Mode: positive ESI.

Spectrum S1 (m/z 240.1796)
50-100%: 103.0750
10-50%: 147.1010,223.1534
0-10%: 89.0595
C10H22O5, seen as [M+NH4]+; assigned to Tetraglyme, COCCOCCOCCOCCOC. Observed at 222 s.
Structure candidates for C10H22O5 [M+NH4]+, most likely first: Tetraglyme, COCCOCCOCCOCCOC: 0.97; other: 0.03
Peak assignments: 223.1534 C10H23O5+ (loss of NH3); 147.1010 C7H15O3+ (loss of C3H11NO2); 103.0750 C5H11O2+

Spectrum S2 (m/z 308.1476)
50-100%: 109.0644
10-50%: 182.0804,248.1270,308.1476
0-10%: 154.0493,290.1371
Likely formula C16H21NO5 ([M+H]+, ion C16H22NO5+). Observed at 227 s.
Peak assignments: 308.1476 precursor; 290.1371 C16H20NO4+ (loss of H2O); 248.1270 C14H18NO3+ (loss of C2H4O2); 182.0804 C9H12NO3+; 154.0493 C7H8NO3+; 109.0644 C7H9O+

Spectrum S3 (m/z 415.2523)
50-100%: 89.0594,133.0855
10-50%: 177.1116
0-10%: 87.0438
C18H38O10, seen as [M+H]+; assigned to Nonaethylene glycol, OCCOCCOCCOCCOCCOCCOCCOCCOCCO. Class: Organooxygen compounds. Observed at 229 s.
Structure candidates for C18H38O10 [M+H]+, most likely first: Nonaethylene glycol, OCCOCCOCCOCCOCCOCCOCCOCCOCCO: 0.92; other: 0.08
Peak assignments: 177.1116 C8H17O4+; 133.0855 C6H13O3+; 89.0594 C4H9O2+

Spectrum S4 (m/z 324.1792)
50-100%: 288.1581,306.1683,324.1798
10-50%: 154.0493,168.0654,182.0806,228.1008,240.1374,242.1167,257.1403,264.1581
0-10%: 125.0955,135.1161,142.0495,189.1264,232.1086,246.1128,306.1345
Likely formula C17H25NO5 ([M+H]+, ion C17H26NO5+). Observed at 246 s.
Peak assignments: 324.1798 precursor; 306.1683 C17H24NO4+ (loss of H2O); 288.1581 C17H22NO3+ (loss of 2 H2O); 264.1581 C15H22NO3+ (loss of C2H4O2); 257.1403 C16H19NO2+•; 242.1167 C15H16NO2+ (loss of C2H10O3); 240.1374 C16H18NO+ (loss of CH8O4); 228.1008 C14H14NO2+ (loss of C3H12O3); 189.1264 C13H17O+; 182.0806 C9H12NO3+; 168.0654 C8H10NO3+; 154.0493 C7H8NO3+; 142.0495 C6H8NO3+; 135.1161 C10H15+; 125.0955 C8H13O+

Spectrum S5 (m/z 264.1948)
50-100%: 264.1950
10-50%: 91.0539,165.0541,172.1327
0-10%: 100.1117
Likely formula C16H26NO2 ([M]+, ion C16H26NO2+). Observed at 256 s.
Structure candidates, most likely first: COC(=O)CCCCC[N+](C)(C)Cc1ccccc1 as [M]+ (in silico): 0.21; methyl 6-[benzyl(ethyl)amino]hexanoate, CCN(CCCCCC(=O)OC)Cc1ccccc1 as [M+H]+: 0.09; other: 0.70
Peak assignments: 264.1950 precursor; 172.1327 C9H18NO2+ (loss of C7H8); 100.1117 C6H14N+; 91.0539 C7H7+

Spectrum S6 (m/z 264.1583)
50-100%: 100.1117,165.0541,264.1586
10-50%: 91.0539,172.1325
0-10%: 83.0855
Ion formula C15H22NO3+; adduct and structure open. Observed at 261 s.
Peak assignments: 264.1586 precursor; 172.1325 C9H18NO2+ (loss of C6H4O); 165.0541 C9H9O3+ (loss of C6H13N); 100.1117 C6H14N+; 91.0539 C7H7+

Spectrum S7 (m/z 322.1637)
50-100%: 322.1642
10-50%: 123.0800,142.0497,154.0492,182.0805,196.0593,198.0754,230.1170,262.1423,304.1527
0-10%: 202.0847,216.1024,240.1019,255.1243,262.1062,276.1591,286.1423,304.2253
Likely formula C17H23NO5 ([M+H]+, ion C17H24NO5+). Observed at 277 s.
Peak assignments: 322.1642 precursor; 304.1527 C17H22NO4+ (loss of H2O); 286.1423 C17H20NO3+ (loss of 2 H2O); 276.1591 C16H22NO3+ (loss of CH2O2); 262.1423 C15H20NO3+ (loss of C2H4O2); 262.1062 C14H16NO4+ (loss of C3H8O); 255.1243 C16H17NO2+•; 230.1170 C14H16NO2+ (loss of C3H8O3); 202.0847 C12H12NO2+; 198.0754 C9H12NO4+; 196.0593 C9H10NO4+; 182.0805 C9H12NO3+; 154.0492 C7H8NO3+; 142.0497 C6H8NO3+; 123.0800 C8H11O+

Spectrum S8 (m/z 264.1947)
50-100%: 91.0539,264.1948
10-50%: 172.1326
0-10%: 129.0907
Likely formula C16H26NO2 ([M]+, ion C16H26NO2+). Observed at 284 s.
Structure candidates, most likely first: COC(=O)CCCCC[N+](C)(C)Cc1ccccc1 as [M]+ (in silico): 0.21; methyl 6-[benzyl(ethyl)amino]hexanoate, CCN(CCCCCC(=O)OC)Cc1ccccc1 as [M+H]+: 0.09; other: 0.70
Peak assignments: 264.1948 precursor; 172.1326 C9H18NO2+ (loss of C7H8); 129.0907 C7H13O2+; 91.0539 C7H7+

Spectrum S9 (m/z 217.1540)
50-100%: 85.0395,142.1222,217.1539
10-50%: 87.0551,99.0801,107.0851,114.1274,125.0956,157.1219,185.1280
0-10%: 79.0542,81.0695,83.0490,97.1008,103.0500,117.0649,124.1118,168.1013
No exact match. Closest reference: prima-1, O=C1C2CCN(CC2)C1(CO)CO ([M+NH4]+ 203.1390), shifted by +14.0157 (+CH2). Likely C10H17NO3, observed as [M+NH4]+. The formula is firmer than the structure. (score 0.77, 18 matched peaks). Observed at 286 s.
Peak assignments: 217.1539 precursor; 185.1280 C9H17N2O2+ (loss of CH4O); 168.1013 C9H14NO2+ (loss of CH7NO); 157.1219 C9H17O2+ (loss of CH4N2O); 142.1222 C8H16NO+ (loss of C2H5NO2); 125.0956 C8H13O+ (loss of C2H8N2O2); 124.1118 C8H14N+ (loss of C2H7NO3); 114.1274 C7H16N+; 107.0851 C8H11+; 103.0500 C3H7N2O2+; 99.0801 C6H11O+; 97.1008 C7H13+; 87.0551 C3H7N2O+; 85.0395 C3H5N2O+; 83.0490 C5H7O+; 81.0695 C6H9+; 79.0542 C6H7+

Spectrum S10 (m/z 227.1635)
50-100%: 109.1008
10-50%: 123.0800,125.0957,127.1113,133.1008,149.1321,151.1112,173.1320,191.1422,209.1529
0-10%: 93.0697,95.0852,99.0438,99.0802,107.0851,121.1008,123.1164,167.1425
Ion formula C13H23O3+; adduct and structure open. Observed at 288 s.
Peak assignments: 209.1529 C13H21O2+ (loss of H2O); 191.1422 C13H19O+ (loss of 2 H2O); 173.1320 C13H17+ (loss of 3 H2O); 167.1425 C11H19O+ (loss of C2H4O2); 151.1112 C10H15O+ (loss of C3H8O2); 149.1321 C11H17+ (loss of C2H6O3); 133.1008 C10H13+ (loss of C3H10O3); 127.1113 C8H15O+; 125.0957 C8H13O+; 123.1164 C9H15+; 123.0800 C8H11O+; 121.1008 C9H13+; 109.1008 C8H13+; 107.0851 C8H11+; 99.0802 C6H11O+; 99.0438 C5H7O2+; 95.0852 C7H11+; 93.0697 C7H9+

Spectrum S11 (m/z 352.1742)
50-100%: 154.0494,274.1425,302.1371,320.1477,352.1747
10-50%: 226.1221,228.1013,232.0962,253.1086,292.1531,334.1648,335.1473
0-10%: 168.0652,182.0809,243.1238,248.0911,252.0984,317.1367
Ion formula C18H26NO6+; adduct and structure open. Observed at 314 s.
Peak assignments: 352.1747 precursor; 335.1473 C18H23O6+ (loss of NH3); 334.1648 C18H24NO5+ (loss of H2O); 320.1477 C17H22NO5+ (loss of CH4O); 317.1367 C18H21O5+ (loss of H2O + NH3); 302.1371 C17H20NO4+ (loss of CH6O2); 292.1531 C16H22NO4+ (loss of C2H4O2); 274.1425 C16H20NO3+ (loss of C2H6O3); 253.1086 C16H15NO2+•; 248.0911 C13H14NO4+; 232.0962 C13H14NO3+; 226.1221 C15H16NO+; 182.0809 C9H12NO3+; 168.0652 C8H10NO3+; 154.0494 C7H8NO3+

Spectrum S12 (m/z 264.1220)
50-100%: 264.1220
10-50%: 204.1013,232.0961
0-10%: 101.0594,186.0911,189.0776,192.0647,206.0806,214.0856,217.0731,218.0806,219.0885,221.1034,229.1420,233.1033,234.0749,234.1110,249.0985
Ion formula C14H18NO4+; adduct and structure open. Observed at 316 s.
Peak assignments: 264.1220 precursor; 249.0985 C13H15NO4+•; 234.1110 C13H16NO3+ (loss of CH2O); 234.0749 C12H12NO4+ (loss of C2H6); 233.1033 C13H15NO3+•; 232.0961 C13H14NO3+ (loss of CH4O); 221.1034 C12H15NO3+•; 219.0885 C12H13NO3+•; 218.0806 C12H12NO3+ (loss of C2H6O); 217.0731 C12H11NO3+•; 214.0856 C13H12NO2+ (loss of CH6O2); 206.0806 C11H12NO3+ (loss of C3H6O); 204.1013 C12H14NO2+ (loss of C2H4O2); 192.0647 C10H10NO3+ (loss of C4H8O); 189.0776 C11H11NO2+•; 186.0911 C12H12NO+ (loss of C2H6O3); 101.0594 C5H9O2+

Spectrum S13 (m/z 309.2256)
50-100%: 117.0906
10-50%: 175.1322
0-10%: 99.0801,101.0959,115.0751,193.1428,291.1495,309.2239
Ion formula C15H33O6+; adduct and structure open. Observed at 325 s.
Peak assignments: 309.2239 precursor; 175.1322 C9H19O3+; 117.0906 C6H13O2+; 115.0751 C6H11O2+; 99.0801 C6H11O+

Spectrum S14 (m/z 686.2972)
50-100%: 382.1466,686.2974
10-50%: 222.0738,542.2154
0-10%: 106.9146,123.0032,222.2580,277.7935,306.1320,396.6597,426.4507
Unassigned. Observed at 339 s.

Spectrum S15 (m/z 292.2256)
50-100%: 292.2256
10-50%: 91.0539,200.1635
Likely formula C18H29NO2 ([M+H]+, ion C18H30NO2+). Observed at 340 s.
Peak assignments: 292.2256 precursor; 200.1635 C11H22NO2+ (loss of C7H8); 91.0539 C7H7+

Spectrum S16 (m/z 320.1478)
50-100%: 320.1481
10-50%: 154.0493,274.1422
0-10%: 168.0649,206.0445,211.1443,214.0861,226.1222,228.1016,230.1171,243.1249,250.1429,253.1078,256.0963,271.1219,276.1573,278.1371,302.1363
Likely formula C17H21NO5 ([M+H]+, ion C17H22NO5+). Observed at 343 s.
Peak assignments: 320.1481 precursor; 302.1363 C17H20NO4+ (loss of H2O); 278.1371 C15H20NO4+ (loss of C2H2O); 276.1573 C16H22NO3+ (loss of CO2); 274.1422 C16H20NO3+ (loss of CH2O2); 256.0963 C15H14NO3+ (loss of C2H8O2); 253.1078 C16H15NO2+•; 250.1429 C14H20NO3+ (loss of C3H2O2); 243.1249 C15H17NO2+•; 230.1171 C14H16NO2+ (loss of C3H6O3); 228.1016 C14H14NO2+ (loss of C3H8O3); 226.1222 C15H16NO+ (loss of C2H6O4); 214.0861 C13H12NO2+; 206.0445 C10H8NO4+; 168.0649 C8H10NO3+; 154.0493 C7H8NO3+

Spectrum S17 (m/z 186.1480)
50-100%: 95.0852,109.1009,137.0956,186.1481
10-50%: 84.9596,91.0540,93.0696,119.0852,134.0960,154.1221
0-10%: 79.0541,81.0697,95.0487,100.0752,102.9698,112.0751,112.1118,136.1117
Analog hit: gabapentin | NCC1(CC(=O)O)CCCCC1 | [M+H]+ | delta +14.0157 | +CH2. Ion C10H20NO2+, neutral C10H19NO2. Treat the relationship as a lead only. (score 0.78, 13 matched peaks). Observed at 346 s.
Peak assignments: 186.1481 precursor; 154.1221 C9H16NO+ (loss of CH4O); 137.0956 C9H13O+ (loss of CH7NO); 136.1117 C9H14N+ (loss of CH6O2); 119.0852 C9H11+ (loss of CH9NO2); 112.1118 C7H14N+ (loss of C3H6O2); 109.1009 C8H13+ (loss of C2H7NO2); 95.0852 C7H11+ (loss of C3H9NO2); 93.0696 C7H9+ (loss of C3H11NO2); 91.0540 C7H7+ (loss of C3H13NO2); 81.0697 C6H9+; 79.0541 C6H7+

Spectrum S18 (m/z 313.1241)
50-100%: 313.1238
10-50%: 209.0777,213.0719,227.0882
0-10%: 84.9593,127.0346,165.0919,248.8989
Likely formula C13H22O7 ([M+Na]+, ion C13H22NaO7+). Observed at 346 s.
Structure candidates for C13H22O7 [M+Na]+, most likely first: COC(=O)CC(C)OC(=O)CC(C)OC(=O)CC(C)O: 0.13; other: 0.87
Peak assignments: 313.1238 precursor; 227.0882 C9H16NaO5+ (loss of C4H6O2); 213.0719 C8H14NaO5+; 209.0777 C9H14NaO4+

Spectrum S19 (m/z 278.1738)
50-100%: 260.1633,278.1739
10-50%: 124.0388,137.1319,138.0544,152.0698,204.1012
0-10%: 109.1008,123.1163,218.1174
Likely formula C16H23NO3 ([M+H]+, ion C16H24NO3+). Observed at 346 s.
Peak assignments: 278.1739 precursor; 260.1633 C16H22NO2+ (loss of H2O); 218.1174 C13H16NO2+ (loss of C3H8O); 204.1012 C12H14NO2+ (loss of C4H10O); 152.0698 C8H10NO2+; 138.0544 C7H8NO2+; 137.1319 C10H17+; 124.0388 C6H6NO2+; 123.1163 C9H15+; 109.1008 C8H13+

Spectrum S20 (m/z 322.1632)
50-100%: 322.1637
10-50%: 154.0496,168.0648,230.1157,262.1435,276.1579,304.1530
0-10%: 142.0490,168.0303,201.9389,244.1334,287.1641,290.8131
Likely formula C17H23NO5 ([M+H]+, ion C17H24NO5+). Observed at 356 s.
Peak assignments: 322.1637 precursor; 304.1530 C17H22NO4+ (loss of H2O); 276.1579 C16H22NO3+ (loss of CH2O2); 262.1435 C15H20NO3+ (loss of C2H4O2); 230.1157 C14H16NO2+ (loss of C3H8O3); 168.0648 C8H10NO3+; 154.0496 C7H8NO3+; 142.0490 C6H8NO3+

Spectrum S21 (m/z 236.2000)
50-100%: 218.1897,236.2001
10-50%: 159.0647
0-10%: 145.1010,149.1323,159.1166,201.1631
Likely formula C15H25NO ([M+H]+, ion C15H26NO+). Observed at 372 s.
Peak assignments: 236.2001 precursor; 218.1897 C15H24N+ (loss of H2O); 201.1631 C15H21+ (loss of H2O + NH3)

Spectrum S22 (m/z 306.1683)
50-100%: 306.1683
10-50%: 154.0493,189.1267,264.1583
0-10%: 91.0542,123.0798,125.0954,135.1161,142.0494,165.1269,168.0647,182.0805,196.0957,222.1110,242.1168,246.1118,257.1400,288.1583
Likely formula C17H23NO4 ([M+H]+, ion C17H24NO4+). Observed at 372 s.
Peak assignments: 306.1683 precursor; 288.1583 C17H22NO3+ (loss of H2O); 264.1583 C15H22NO3+ (loss of C2H2O); 246.1118 C14H16NO3+ (loss of C3H8O); 242.1168 C15H16NO2+ (loss of C2H8O2); 222.1110 C12H16NO3+ (loss of C5H8O); 196.0957 C10H14NO3+; 189.1267 C13H17O+; 182.0805 C9H12NO3+; 168.0647 C8H10NO3+; 165.1269 C11H17O+; 154.0493 C7H8NO3+; 142.0494 C6H8NO3+; 135.1161 C10H15+; 125.0954 C8H13O+; 123.0798 C8H11O+; 91.0542 C7H7+

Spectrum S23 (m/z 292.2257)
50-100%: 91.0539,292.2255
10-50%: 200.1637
Likely formula C18H29NO2 ([M+H]+, ion C18H30NO2+). Observed at 375 s.
Peak assignments: 292.2255 precursor; 200.1637 C11H22NO2+ (loss of C7H8); 91.0539 C7H7+

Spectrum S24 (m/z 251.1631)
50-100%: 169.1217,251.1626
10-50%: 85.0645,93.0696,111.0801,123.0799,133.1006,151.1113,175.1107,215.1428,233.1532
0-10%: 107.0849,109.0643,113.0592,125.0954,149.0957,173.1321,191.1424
Ion formula C15H23O3+; adduct and structure open. Observed at 381 s.
Peak assignments: 251.1626 precursor; 233.1532 C15H21O2+ (loss of H2O); 215.1428 C15H19O+ (loss of 2 H2O); 191.1424 C13H19O+ (loss of C2H4O2); 175.1107 C12H15O+ (loss of C3H8O2); 173.1321 C13H17+ (loss of C2H6O3); 169.1217 C10H17O2+ (loss of C5H6O); 151.1113 C10H15O+; 149.0957 C10H13O+; 133.1006 C10H13+; 125.0954 C8H13O+; 123.0799 C8H11O+; 113.0592 C6H9O2+; 111.0801 C7H11O+; 109.0643 C7H9O+; 107.0849 C8H11+; 93.0696 C7H9+; 85.0645 C5H9O+

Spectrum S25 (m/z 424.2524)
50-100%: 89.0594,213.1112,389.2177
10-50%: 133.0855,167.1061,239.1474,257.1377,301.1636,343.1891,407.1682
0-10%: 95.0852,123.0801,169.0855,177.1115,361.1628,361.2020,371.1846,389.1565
Likely formula C19H34O9 ([M+NH4]+, ion C19H38NO9+). Observed at 386 s.
Peak assignments: 239.1474 C10H23O6+; 213.1112 C11H17O4+; 177.1115 C8H17O4+; 169.0855 C9H13O3+; 167.1061 C10H15O2+; 133.0855 C6H13O3+; 123.0801 C8H11O+; 95.0852 C7H11+; 89.0594 C4H9O2+

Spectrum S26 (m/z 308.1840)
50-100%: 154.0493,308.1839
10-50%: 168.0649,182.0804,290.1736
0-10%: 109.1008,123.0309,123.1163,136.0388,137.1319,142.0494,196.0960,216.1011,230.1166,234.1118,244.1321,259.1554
Likely formula C17H25NO4 ([M+H]+, ion C17H26NO4+). Observed at 387 s.
Peak assignments: 308.1839 precursor; 290.1736 C17H24NO3+ (loss of H2O); 244.1321 C15H18NO2+ (loss of C2H8O2); 234.1118 C13H16NO3+ (loss of C4H10O); 230.1166 C14H16NO2+ (loss of C3H10O2); 182.0804 C9H12NO3+; 168.0649 C8H10NO3+; 154.0493 C7H8NO3+; 142.0494 C6H8NO3+; 137.1319 C10H17+; 109.1008 C8H13+

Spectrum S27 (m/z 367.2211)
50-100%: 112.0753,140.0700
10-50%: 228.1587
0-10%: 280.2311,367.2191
Formula only (level 4): ion C19H31N2O5+; adduct uncertain. Observed at 389 s.
Peak assignments: 367.2191 precursor; 228.1587 C12H22NO3+; 140.0700 C7H10NO2+; 112.0753 C6H10NO+

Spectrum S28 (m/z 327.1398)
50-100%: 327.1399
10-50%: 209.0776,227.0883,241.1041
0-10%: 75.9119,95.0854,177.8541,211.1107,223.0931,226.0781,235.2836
Likely formula C14H24O7 ([M+Na]+, ion C14H24NaO7+). Observed at 393 s.
Peak assignments: 327.1399 precursor; 241.1041 C10H18NaO5+ (loss of C4H6O2); 227.0883 C9H16NaO5+; 223.0931 C10H16NaO4+; 209.0776 C9H14NaO4+; 95.0854 C7H11+

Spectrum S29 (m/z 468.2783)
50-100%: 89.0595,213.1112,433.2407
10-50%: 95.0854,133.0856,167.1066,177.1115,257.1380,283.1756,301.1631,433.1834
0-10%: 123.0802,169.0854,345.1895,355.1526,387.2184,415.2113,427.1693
Likely formula C21H38O10 ([M+NH4]+, ion C21H42NO10+). Observed at 394 s.
Peak assignments: 433.2407 C21H37O9+ (loss of H2O + NH3); 257.1380 C13H21O5+; 213.1112 C11H17O4+; 177.1115 C8H17O4+; 169.0854 C9H13O3+; 167.1066 C10H15O2+; 133.0856 C6H13O3+; 123.0802 C8H11O+; 95.0854 C7H11+; 89.0595 C4H9O2+

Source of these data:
Source given for the study: environmental samples
MS platform: Q Exactive
Material: soil dissolved organic matter
Method: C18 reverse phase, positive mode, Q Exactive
Extract: solid phase extraction (PPL), methanol
Setting: Amazon rain-forest soil
Data set: Soil DOM
Keywords: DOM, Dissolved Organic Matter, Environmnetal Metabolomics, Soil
